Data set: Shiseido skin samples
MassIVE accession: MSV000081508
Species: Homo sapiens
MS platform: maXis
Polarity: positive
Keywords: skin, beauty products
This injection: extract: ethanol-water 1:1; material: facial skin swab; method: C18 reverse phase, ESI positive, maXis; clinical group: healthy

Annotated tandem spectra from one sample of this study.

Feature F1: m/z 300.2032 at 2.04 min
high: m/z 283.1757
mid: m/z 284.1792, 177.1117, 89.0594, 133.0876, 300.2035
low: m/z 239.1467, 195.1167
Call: [M+NH4]+ of C12H26O7: Hexaethylene glycol, OCCOCCOCCOCCOCCOCCO.
Candidates for C12H26O7 [M+NH4]+, with the chance of each: Hexaethylene glycol, OCCOCCOCCOCCOCCOCCO 0.95; not listed 0.05
Peak assignments: 300.2035 precursor; 283.1757 C12H27O7+; 239.1467 C10H23O6+; 133.0876 C6H13O3+; 89.0594 C4H9O2+

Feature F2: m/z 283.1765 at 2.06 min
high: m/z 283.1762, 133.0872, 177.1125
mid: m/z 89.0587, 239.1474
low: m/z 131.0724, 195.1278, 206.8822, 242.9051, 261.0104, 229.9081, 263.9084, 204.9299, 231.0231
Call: [M+H]+ of C12H26O7: Hexaethylene glycol, OCCOCCOCCOCCOCCOCCO.
Candidates for C12H26O7 [M+H]+, with the chance of each: Hexaethylene glycol, OCCOCCOCCOCCOCCOCCO 0.90; not listed 0.10
Peak assignments: 283.1762 precursor; 239.1474 C10H23O6+; 177.1125 C8H17O4+; 133.0872 C6H13O3+; 89.0587 C4H9O2+

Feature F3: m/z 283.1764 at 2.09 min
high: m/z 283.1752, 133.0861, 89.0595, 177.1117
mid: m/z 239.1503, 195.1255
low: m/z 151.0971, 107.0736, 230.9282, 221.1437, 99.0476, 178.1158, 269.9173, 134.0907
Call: [M+H]+ of C12H26O7: Hexaethylene glycol, OCCOCCOCCOCCOCCOCCO.
Candidates for C12H26O7 [M+H]+, with the chance of each: Hexaethylene glycol, OCCOCCOCCOCCOCCOCCO 0.94; not listed 0.06
Peak assignments: 283.1752 precursor; 239.1503 C10H23O6+; 177.1117 C8H17O4+; 151.0971 C6H15O4+; 133.0861 C6H13O3+; 89.0595 C4H9O2+

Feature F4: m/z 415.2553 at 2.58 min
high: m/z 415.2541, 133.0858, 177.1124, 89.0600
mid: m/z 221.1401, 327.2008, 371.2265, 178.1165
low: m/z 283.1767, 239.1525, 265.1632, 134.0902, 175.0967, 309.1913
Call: Nonaethylene glycol, C18H38O10, [M+H]+, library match (level 2). SMILES O(CCOCCOCCOCCO)CCOCCOCCOCCOCCO.
Peak assignments: 415.2541 precursor; 371.2265 C16H35O9+; 327.2008 C14H31O8+; 309.1913 C14H29O7+; 283.1767 C12H27O7+; 265.1632 C12H25O6+; 221.1401 C10H21O5+; 177.1124 C8H17O4+; 175.0967 C8H15O4+; 133.0858 C6H13O3+; 89.0600 C4H9O2+

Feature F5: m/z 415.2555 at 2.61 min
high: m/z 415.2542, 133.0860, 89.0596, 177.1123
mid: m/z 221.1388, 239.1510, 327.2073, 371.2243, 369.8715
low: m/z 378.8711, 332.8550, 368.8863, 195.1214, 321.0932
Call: C18H38O10, [M+H]+: Nonaethylene glycol or an isomer (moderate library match). OCCOCCOCCOCCOCCOCCOCCOCCOCCO.
Peak assignments: 415.2542 precursor; 371.2243 C16H35O9+; 239.1510 C10H23O6+; 221.1388 C10H21O5+; 195.1214 C8H19O5+; 177.1123 C8H17O4+; 133.0860 C6H13O3+; 89.0596 C4H9O2+

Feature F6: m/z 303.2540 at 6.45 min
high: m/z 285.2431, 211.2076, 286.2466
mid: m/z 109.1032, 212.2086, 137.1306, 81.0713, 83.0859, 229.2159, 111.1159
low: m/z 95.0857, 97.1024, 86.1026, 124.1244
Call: C17H34O4, [M+H]+: MG 14:0 or an isomer (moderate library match). Branching and the place of the chain on the backbone are not determined.
Peak assignments: 285.2431 C17H33O3+; 229.2159 C14H29O2+; 211.2076 C14H27O+; 111.1159 C8H15+; 97.1024 C7H13+; 95.0857 C7H11+; 83.0859 C6H11+; 81.0713 C6H9+

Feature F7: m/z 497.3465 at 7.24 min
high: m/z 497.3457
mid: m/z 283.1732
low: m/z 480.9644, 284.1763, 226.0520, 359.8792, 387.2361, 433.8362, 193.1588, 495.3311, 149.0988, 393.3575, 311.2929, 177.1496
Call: Unknown.

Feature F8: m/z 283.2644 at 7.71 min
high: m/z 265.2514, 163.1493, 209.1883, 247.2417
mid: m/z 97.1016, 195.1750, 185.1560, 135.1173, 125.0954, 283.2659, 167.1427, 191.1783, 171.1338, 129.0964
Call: Composition C18H35O2+; not identified further.
Peak assignments: 283.2659 precursor; 265.2514 C18H33O+; 247.2417 C18H31+; 209.1883 C14H25O+; 195.1750 C13H23O+; 185.1560 C11H21O2+; 167.1427 C11H19O+; 135.1173 C10H15+; 125.0954 C8H13O+; 97.1016 C7H13+

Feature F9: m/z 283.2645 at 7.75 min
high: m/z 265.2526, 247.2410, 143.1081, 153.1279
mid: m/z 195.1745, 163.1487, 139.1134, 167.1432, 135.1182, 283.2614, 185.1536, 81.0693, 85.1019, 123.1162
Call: Composition C18H35O2+; not identified further.
Peak assignments: 283.2614 precursor; 265.2526 C18H33O+; 247.2410 C18H31+; 195.1745 C13H23O+; 185.1536 C11H21O2+; 167.1432 C11H19O+; 153.1279 C10H17O+; 143.1081 C8H15O2+; 139.1134 C9H15O+; 135.1182 C10H15+; 123.1162 C9H15+; 85.1019 C6H13+; 81.0693 C6H9+

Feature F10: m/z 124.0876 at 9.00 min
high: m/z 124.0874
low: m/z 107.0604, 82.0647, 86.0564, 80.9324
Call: C6H10N3+; most likely C6H9N3 as [M+H]+. No structure assigned.
Candidates for C6H9N3 [M+H]+, with the chance of each: 2-amino-4,6-dimethylpyrimidine, Cc1cc(C)nc(N)n1 0.36; benzene-1,3,5-triamine, Nc1cc(N)cc(N)c1 0.08; 2-methyl-1H-pyrrole-3-carboximidamide, Cc1[nH]ccc1C(=N)N 0.05; not listed 0.51
Peak assignments: 124.0874 precursor; 107.0604 C6H7N2+; 82.0647 C5H8N+

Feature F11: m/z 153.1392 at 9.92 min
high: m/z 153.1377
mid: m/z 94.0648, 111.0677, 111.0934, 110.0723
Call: Composition C9H17N2+; not identified further.
Peak assignments: 153.1377 precursor; 111.0934 C6H11N2+; 94.0648 C6H8N+
